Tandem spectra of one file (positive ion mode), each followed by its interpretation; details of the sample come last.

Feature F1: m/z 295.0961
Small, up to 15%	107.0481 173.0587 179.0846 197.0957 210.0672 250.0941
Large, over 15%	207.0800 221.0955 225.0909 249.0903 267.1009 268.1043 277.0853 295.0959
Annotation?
Composition C18H15O4+; not identified further. Eluted at 3.7 min.
Assigned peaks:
295.0959 = C18H15O4+ precursor
277.0853 = C18H13O3+ loss of H2O
267.1009 = C17H15O3+ loss of CO
249.0903 = C17H13O2+ loss of CH2O2
225.0909 = C15H13O2+ loss of C3H2O2
221.0955 = C16H13O+ loss of C2H2O3
207.0800 = C15H11O+ loss of C3H4O3
197.0957 = C14H13O+ loss of C4H2O3
179.0846 = C14H11+
173.0587 = C11H9O2+
107.0481 = C7H7O+

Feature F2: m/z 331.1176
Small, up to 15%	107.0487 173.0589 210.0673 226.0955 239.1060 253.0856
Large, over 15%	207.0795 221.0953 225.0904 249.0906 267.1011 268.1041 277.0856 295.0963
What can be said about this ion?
Likely formula C18H18O6 ([M+H]+, ion C18H19O6+). Eluted at 3.7 min.
Assigned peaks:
295.0963 = C18H15O4+ loss of 2 H2O
277.0856 = C18H13O3+ loss of 3 H2O
267.1011 = C17H15O3+ loss of CH2O2 + H2O
253.0856 = C16H13O3+ loss of C2H6O3
249.0906 = C17H13O2+ loss of CH6O4
239.1060 = C16H15O2+ loss of C2H4O4
225.0904 = C15H13O2+
221.0953 = C16H13O+
210.0673 = C14H10O2+•
207.0795 = C15H11O+
173.0589 = C11H9O2+
107.0487 = C7H7O+

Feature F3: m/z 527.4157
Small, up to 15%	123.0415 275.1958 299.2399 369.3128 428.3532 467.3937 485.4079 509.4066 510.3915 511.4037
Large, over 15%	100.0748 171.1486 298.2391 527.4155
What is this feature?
Likely formula C28H54N4O5 ([M+H]+, ion C28H55N4O5+). Likely class: Fatty Acyls. Eluted at 4.4 min.
Assigned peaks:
527.4155 = C28H55N4O5+ precursor
467.3937 = C26H51N4O3+ loss of C2H4O2
369.3128 = C26H41O+
275.1958 = C13H27N2O4+
171.1486 = C9H19N2O+
123.0415 = C5H5N3O+•
100.0748 = C5H10NO+

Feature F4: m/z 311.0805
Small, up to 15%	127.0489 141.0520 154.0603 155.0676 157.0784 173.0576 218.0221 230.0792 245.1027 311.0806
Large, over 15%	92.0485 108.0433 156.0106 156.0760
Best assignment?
Composition C12H15N4O4S+; not identified further. Likely class: Benzene and substituted derivatives. Eluted at 3.9 min.
Assigned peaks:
311.0806 = C12H15N4O4S+ precursor
245.1027 = C12H13N4O2+ loss of H2O2S
218.0221 = C6H8N3O4S+ loss of C6H7N
156.0760 = C6H10N3O2+
156.0106 = C6H6NO2S+
154.0603 = C6H8N3O2+
127.0489 = C5H7N2O2+
108.0433 = C6H6NO+
92.0485 = C6H6N+

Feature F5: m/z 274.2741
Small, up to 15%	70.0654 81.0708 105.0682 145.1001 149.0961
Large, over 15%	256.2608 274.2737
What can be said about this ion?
Likely formula C16H35NO2 ([M+H]+, ion C16H36NO2+). Eluted at 5.2 min.
Assigned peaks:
274.2737 = C16H36NO2+ precursor
256.2608 = C16H34NO+ loss of H2O
70.0654 = C4H8N+

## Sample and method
Sample origin: Ceratotherium simum simum
MS platform: maXis
Preparation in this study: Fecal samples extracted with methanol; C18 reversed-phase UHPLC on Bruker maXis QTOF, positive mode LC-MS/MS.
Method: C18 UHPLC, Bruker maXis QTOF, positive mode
Material: feces
Extract: methanol
Dataset: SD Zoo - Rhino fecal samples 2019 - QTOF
Keywords: rhino, transition, fecal metabolome
MassIVE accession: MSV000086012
